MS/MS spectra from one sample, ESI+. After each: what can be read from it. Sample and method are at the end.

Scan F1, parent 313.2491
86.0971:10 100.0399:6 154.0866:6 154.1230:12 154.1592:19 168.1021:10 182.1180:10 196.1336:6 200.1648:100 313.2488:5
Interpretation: C17H33N2O3+; most likely C17H32N2O3 as [M+H]+. No structure assigned. Confidence 0.74. It comes off at 291 s.
Peak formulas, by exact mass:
  86.0971 = C5H12N+
  100.0399 = C4H6NO2+
  154.0866 = C8H12NO2+ (C9H21NO lost)
  154.1230 = C9H16NO+ (C8H17NO2 lost)
  154.1592 = C10H20N+ (C7H13NO3 lost)
  168.1021 = C9H14NO2+ (C8H19NO lost)
  182.1180 = C10H16NO2+ (C7H17NO lost)
  196.1336 = C11H18NO2+ (C6H15NO lost)
  200.1648 = C11H22NO2+ (C6H11NO lost)
  313.2488 = C17H33N2O3+ precursor

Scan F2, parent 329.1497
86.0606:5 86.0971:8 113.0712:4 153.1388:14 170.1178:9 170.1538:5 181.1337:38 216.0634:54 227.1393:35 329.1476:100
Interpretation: C16H22N2NaO4+; most likely C16H22N2O4 as [M+Na]+. No structure assigned. Likely class: Carboxylic acids and derivatives. Confidence 0.97. It comes off at 291 s.
Peak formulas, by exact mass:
  86.0606 = C4H8NO+
  86.0971 = C5H12N+
  113.0712 = C5H9N2O+
  153.1388 = C9H17N2+ (C7H5NaO4 lost)
  170.1178 = C9H16NO2+ (C7H6NNaO2 lost)
  170.1538 = C10H20NO+ (C6H2NNaO3 lost)
  181.1337 = C10H17N2O+ (C6H5NaO3 lost)
  216.0634 = C10H11NNaO3+ (C6H11NO lost)
  227.1393 = C11H19N2O3+ (C5H3NaO lost)
  329.1476 = C16H22N2NaO4+ precursor

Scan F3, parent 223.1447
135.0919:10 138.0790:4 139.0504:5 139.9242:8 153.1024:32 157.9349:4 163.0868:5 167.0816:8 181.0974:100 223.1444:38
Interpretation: The ion is C12H19N2O2+. Confidence 0.99. It comes off at 292 s.
Peak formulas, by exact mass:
  135.0919 = C8H11N2+ (C4H8O2 lost)
  139.0504 = C6H7N2O2+ (C6H12 lost)
  153.1024 = C8H13N2O+ (C4H6O lost)
  163.0868 = C9H11N2O+ (C3H8O lost)
  167.0816 = C8H11N2O2+ (C4H8 lost)
  181.0974 = C9H13N2O2+ (C3H6 lost)
  223.1444 = C12H19N2O2+ precursor

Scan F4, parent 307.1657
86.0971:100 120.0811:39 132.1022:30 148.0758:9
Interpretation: C16H23N2O4+; most likely C16H22N2O4 as [M+H]+. No structure assigned. Likely class: Carboxylic acids and derivatives. Confidence 0.99. It comes off at 292 s.
Structure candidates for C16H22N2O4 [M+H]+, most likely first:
  0.13 CC(C)CC(NC(=O)C(Cc1ccccc1)NC=O)C(=O)O (in silico)
  0.87 other
Peak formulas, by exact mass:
  86.0971 = C5H12N+
  120.0811 = C8H10N+ (C8H13NO4 lost)
  132.1022 = C6H14NO2+ (C10H9NO2 lost)
  148.0758 = C9H10NO+ (C7H13NO3 lost)

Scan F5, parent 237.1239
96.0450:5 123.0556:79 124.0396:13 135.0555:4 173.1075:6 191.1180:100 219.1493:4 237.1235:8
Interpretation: The ion is C12H17N2O3+. Likely class: Carboxylic acids and derivatives. Confidence 1.00. It comes off at 293 s.
Peak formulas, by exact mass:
  96.0450 = C5H6NO+ (C7H11NO2 lost)
  123.0556 = C6H7N2O+ (C6H10O2 lost)
  124.0396 = C6H6NO2+ (C6H11NO lost)
  173.1075 = C11H13N2+ (CH2O2 + H2O lost)
  191.1180 = C11H15N2O+ (CH2O2 lost)
  237.1235 = C12H17N2O3+ precursor

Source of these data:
Instrument: Q Exactive
Preparation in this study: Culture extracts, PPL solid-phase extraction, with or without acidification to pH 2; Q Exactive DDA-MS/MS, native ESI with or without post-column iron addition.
Run type: medium control
Medium: iron-free medium
Method: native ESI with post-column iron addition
Extract: PPL SPE, not acidified
Data set: Altermonas Iron Limiting Media Metabolomic Profling
Tags: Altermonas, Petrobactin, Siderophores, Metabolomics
